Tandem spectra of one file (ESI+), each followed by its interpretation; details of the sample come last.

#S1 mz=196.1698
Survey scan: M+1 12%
81.070	1	C6H9+
84.045	1	C4H6NO+
95.086	1	C7H11+
196.170	100	precursor
What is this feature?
Composition C12H22NO+; not identified further. Eluted at 0.6 min. CE 30.

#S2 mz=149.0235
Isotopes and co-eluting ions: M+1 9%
93.034	2	C6H5O+ (loss of C2O2)
121.028	22	C7H5O2+ (loss of CO)
121.040	7
139.850	1
149.024	100	precursor
What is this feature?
Composition C8H5O3+; not identified further. Possibly formed in the source. Eluted at 0.5 min. CE 30.

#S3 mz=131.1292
72.081	100	C4H10N+ (loss of CH5N3)
74.097	13	C4H12N+ (loss of CH3N3)
74.943	3
75.100	12
114.103	27	C5H12N3+ (loss of NH3)
131.129	13	precursor
Annotation?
Composition C5H15N4+; not identified further. Eluted at 0.5 min. CE 30.
Candidates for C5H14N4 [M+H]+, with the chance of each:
  Agmatine, N=C(N)NCCCCN, p=0.14
  4-(Aminobutyl)guanidine, CCCC(N)NC(=N)N, p=0.04
  other, p=0.82

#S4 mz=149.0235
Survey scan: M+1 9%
93.033	3	C6H5O+ (loss of C2O2)
99.070	1
106.102	1
121.029	28	C7H5O2+ (loss of CO)
121.040	5
149.024	100	precursor
Which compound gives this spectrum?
Composition C8H5O3+; not identified further. Eluted at 0.7 min. CE 30.

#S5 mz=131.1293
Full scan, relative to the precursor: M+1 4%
72.081	100	C4H10N+ (loss of CH5N3)
89.116	3
97.076	3
114.103	29	C5H12N3+ (loss of NH3)
126.843	2
131.130	15	precursor
Annotation?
Best structure, with high confidence: Agmatine, N=C(N)NCCCCN (C5H14N4, [M+H]+). Likely class: Organonitrogen compounds. Eluted at 0.5 min. CE 30.
Candidates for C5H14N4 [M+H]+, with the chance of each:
  Agmatine, N=C(N)NCCCCN, p=0.92
  other, p=0.08

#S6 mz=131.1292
72.081	100	C4H10N+ (loss of CH5N3)
74.096	6	C4H12N+ (loss of CH3N3)
88.113	5
114.103	30	C5H12N3+ (loss of NH3)
128.147	5
131.129	11	precursor
Annotation?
Best structure, with high confidence: Agmatine, N=C(N)NCCCCN (C5H14N4, [M+H]+). Likely class: Organonitrogen compounds. Eluted at 0.6 min. CE 30.
Candidates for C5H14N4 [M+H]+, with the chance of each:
  Agmatine, N=C(N)NCCCCN, p=0.91
  other, p=0.09

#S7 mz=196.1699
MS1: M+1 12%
81.070	1	C6H9+
84.044	1	C4H6NO+
95.085	1	C7H11+
196.170	100	precursor
Which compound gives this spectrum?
Composition C12H22NO+; not identified further. Eluted at 0.6 min. CE 30.

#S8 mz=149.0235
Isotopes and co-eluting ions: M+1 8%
93.034	2	C6H5O+ (loss of C2O2)
121.029	24	C7H5O2+ (loss of CO)
121.040	6
143.960	1
146.929	1
147.192	1
149.024	100	precursor
What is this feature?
Composition C8H5O3+; not identified further. Eluted at 0.6 min. CE 30.

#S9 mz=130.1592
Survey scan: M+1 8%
74.097	11	C4H12N+ (loss of C4H8)
79.972	1
84.044	5
88.112	43	C5H14N+ (loss of C3H6)
88.952	2
130.159	100	precursor
Which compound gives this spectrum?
Composition C8H20N+; not identified further. Likely class: Organonitrogen compounds. Possibly formed in the source. Eluted at 0.5 min. CE 30.

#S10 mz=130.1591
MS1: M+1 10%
74.097	10	C4H12N+ (loss of C4H8)
84.045	2
88.112	49	C5H14N+ (loss of C3H6)
130.159	100	precursor
Identity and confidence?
Composition C8H20N+; not identified further. Eluted at 0.7 min. CE 30.

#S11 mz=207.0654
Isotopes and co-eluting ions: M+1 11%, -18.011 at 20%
91.054	16	C7H7+
95.086	5
119.049	46	C8H7O+ (loss of C3H4O3)
119.086	1
123.081	4
132.021	1
147.044	50	C9H7O2+ (loss of C2H4O2)
147.117	1
149.096	3
157.040	6
161.132	2
162.055	1
164.047	2
175.039	100	C10H7O3+ (loss of CH4O)
179.070	4	C10H11O3+ (loss of CO)
189.127	2
192.042	7
207.065	50	precursor
What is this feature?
Composition C11H11O4+; not identified further. Eluted at 0.4 min. CE 30.

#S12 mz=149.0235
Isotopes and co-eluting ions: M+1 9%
80.070	1
93.034	1	C6H5O+ (loss of C2O2)
111.045	1
121.029	24	C7H5O2+ (loss of CO)
121.040	5
121.863	1
149.024	100	precursor
Annotation?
Composition C8H5O3+; not identified further. Eluted at 0.7 min. CE 30.

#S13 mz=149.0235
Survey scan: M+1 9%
93.033	2	C6H5O+ (loss of C2O2)
111.044	1
121.028	25	C7H5O2+ (loss of CO)
121.040	6
125.004	1
149.024	100	precursor
Which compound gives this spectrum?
Composition C8H5O3+; not identified further. Eluted at 0.6 min. CE 30.

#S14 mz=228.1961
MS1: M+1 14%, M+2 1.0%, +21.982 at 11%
81.070	39	C6H9+
83.086	40	C6H11+
93.070	12	C7H9+
95.086	100	C7H11+
97.065	8	C6H9O+
97.101	29	C7H13+
107.086	8	C8H11+
109.101	65	C8H13+
111.081	11	C7H11O+
119.085	13	C9H11+
133.101	14	C10H13+ (loss of C3H13NO2)
137.096	7
147.117	11	C11H15+ (loss of C2H11NO2)
151.149	12	C11H19+ (loss of C2H7NO2)
175.148	76	C13H19+ (loss of 2 H2O + NH3)
193.159	36	C13H21O+ (loss of H2O + NH3)
211.170	14	C13H23O2+ (loss of NH3)
228.196	18	precursor
Annotation?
Composition C13H26NO2+; not identified further. Eluted at 0.6 min. CE 30.

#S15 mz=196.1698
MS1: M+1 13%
81.070	1	C6H9+
84.044	1	C4H6NO+
95.086	1	C7H11+
196.170	100	precursor
What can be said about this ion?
Composition C12H22NO+; not identified further. Eluted at 0.5 min. CE 30.

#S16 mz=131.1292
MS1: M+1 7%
72.081	100	C4H10N+ (loss of CH5N3)
77.043	4
89.116	4
114.103	29	C5H12N3+ (loss of NH3)
131.130	21	precursor
Annotation?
Best structure, with high confidence: Agmatine, N=C(N)NCCCCN (C5H14N4, [M+H]+). Likely class: Organonitrogen compounds. Eluted at 0.5 min. CE 30.
Candidates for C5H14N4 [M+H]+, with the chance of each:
  Agmatine, N=C(N)NCCCCN, p=0.90
  other, p=0.10

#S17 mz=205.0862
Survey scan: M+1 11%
84.960	6
90.977	2
121.028	2
149.024	100	C8H5O3+ (loss of C4H8)
194.905	2
What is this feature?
Composition C12H13O3+; not identified further. Possibly formed in the source. Eluted at 0.7 min. CE 30.

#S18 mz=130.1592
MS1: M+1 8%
74.097	10	C4H12N+ (loss of C4H8)
84.044	5
88.112	51	C5H14N+ (loss of C3H6)
88.952	2
130.159	100	precursor
What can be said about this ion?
Composition C8H20N+; not identified further. Likely class: Organonitrogen compounds. Eluted at 0.6 min. CE 30.

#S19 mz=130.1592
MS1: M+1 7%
74.097	12	C4H12N+ (loss of C4H8)
84.044	6
86.014	1
88.112	46	C5H14N+ (loss of C3H6)
92.891	2
130.159	100	precursor
Identity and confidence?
Composition C8H20N+; not identified further. Eluted at 0.7 min. CE 30.

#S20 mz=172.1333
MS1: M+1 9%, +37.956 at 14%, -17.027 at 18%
71.049	2
81.070	4	C6H9+ (loss of C3H9NO2)
83.086	4	C6H11+ (loss of C3H7NO2)
85.065	2
91.054	3
93.070	2
95.086	6	C7H11+ (loss of C2H7NO2)
109.101	100	C8H13+ (loss of CH5NO2)
111.081	4
119.086	7	C9H11+ (loss of 2 H2O + NH3)
137.096	6	C9H13O+ (loss of H2O + NH3)
155.107	18	C9H15O2+ (loss of NH3)
172.134	4	precursor
Which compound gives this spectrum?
Ion C9H18NO2+, likely [M+NH4]+ of C9H14O2; structure open. Eluted at 0.5 min. CE 30.

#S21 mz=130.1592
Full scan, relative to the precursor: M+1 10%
74.097	11	C4H12N+ (loss of C4H8)
84.044	5
88.112	50	C5H14N+ (loss of C3H6)
93.903	1
130.159	100	precursor
Which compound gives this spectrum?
Composition C8H20N+; not identified further. Eluted at 0.6 min. CE 30.

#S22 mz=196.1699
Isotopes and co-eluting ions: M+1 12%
81.070	1	C6H9+
84.044	1	C4H6NO+
95.086	1	C7H11+
196.170	100	precursor
Annotation?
Composition C12H22NO+; not identified further. Eluted at 0.6 min. CE 30.

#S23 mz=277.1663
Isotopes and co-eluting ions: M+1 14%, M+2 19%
72.081	2	C4H10N+
114.103	23	C5H12N3+
115.087	6	C5H11N2O+
131.129	5	C5H15N4+
147.044	67	C9H7O2+
217.134	6	C13H17N2O+ (loss of CH4N2O)
218.118	9	C13H16NO2+ (loss of CH5N3)
235.145	2	C13H19N2O2+ (loss of CH2N2)
260.140	16	C14H18N3O2+ (loss of NH3)
277.166	100	precursor
What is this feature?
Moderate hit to Coumaroyl agmatine, NC(N)=NCCCCNC(=O)C=Cc1ccc(O)cc1; C14H20N4O2 as [M+H]+. The formula is firmer than the structure. Eluted at 0.4 min. CE 30.

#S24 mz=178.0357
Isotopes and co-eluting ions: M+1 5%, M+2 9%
71.990	16	C2H2NS+
114.037	100	C5H8NS+ (loss of CH4OS)
118.069	2
119.053	13	C5H11OS+ (loss of CHNS)
178.036	3	precursor
Identity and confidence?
Best structure, with high confidence: sulforaphane, C[S+]([O-])CCCCN=C=S (C6H11NOS2, [M+H]+). Likely class: Sulfoxides. Eluted at 0.5 min. CE 30.
Candidates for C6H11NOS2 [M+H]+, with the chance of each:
  sulforaphane, C[S+]([O-])CCCCN=C=S, p=0.92
  other, p=0.08

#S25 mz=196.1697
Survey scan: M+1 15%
81.070	1	C6H9+
84.044	1	C4H6NO+
95.086	1	C7H11+
196.170	100	precursor
Annotation?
Composition C12H22NO+; not identified further. Eluted at 0.4 min. CE 30.

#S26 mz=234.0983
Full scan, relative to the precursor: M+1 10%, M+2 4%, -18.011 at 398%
70.065	2
82.065	2
84.960	1
102.037	2
108.081	1
111.117	2
114.037	13	C5H8NS+
119.086	1	C9H11+
128.053	5	C6H10NS+
129.073	2
136.112	5	C9H14N+ (loss of CH6OS2)
137.120	15
154.123	2
161.100	9	C8H17OS+ (loss of C2H3NS)
170.100	74	C9H16NS+ (loss of CH4OS)
176.111	1
214.883	6
234.098	100	precursor
Identity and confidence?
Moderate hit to 1-isothiocyanato-8-methanesulfinyloctane, CS(=O)CCCCCCCCN=C=S; C10H19NOS2 as [M+H]+. The formula is firmer than the structure. Eluted at 0.6 min. CE 30.

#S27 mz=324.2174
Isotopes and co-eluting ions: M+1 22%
137.006	3
149.024	100	C8H5O3+
205.085	5
216.257	8
309.277	4
Best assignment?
Composition C18H30NO4+; not identified further. Eluted at 0.7 min. CE 30.
Candidates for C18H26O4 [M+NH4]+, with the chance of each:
  Dipentyl phthalate, CCCCCOC(=O)c1ccccc1C(=O)OCCCCC, p=0.10
  other, p=0.90

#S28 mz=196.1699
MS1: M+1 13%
81.070	1	C6H9+
84.044	1	C4H6NO+
95.086	1	C7H11+
178.159	1	C12H20N+ (loss of H2O)
196.170	100	precursor
Annotation?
Composition C12H22NO+; not identified further. Eluted at 0.5 min. CE 30.

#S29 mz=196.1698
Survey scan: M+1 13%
81.070	1	C6H9+
84.044	1	C4H6NO+
95.086	1	C7H11+
196.170	100	precursor
What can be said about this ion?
Composition C12H22NO+; not identified further. Eluted at 0.7 min. CE 30.

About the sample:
Sample origin: Arabidopsis thaliana
Mass spectrometer: Thermo Q Exactive HF hybrid Orbitrap
Sample: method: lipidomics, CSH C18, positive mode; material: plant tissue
Project: Arabidopsis Nit1 knockout metabolomics
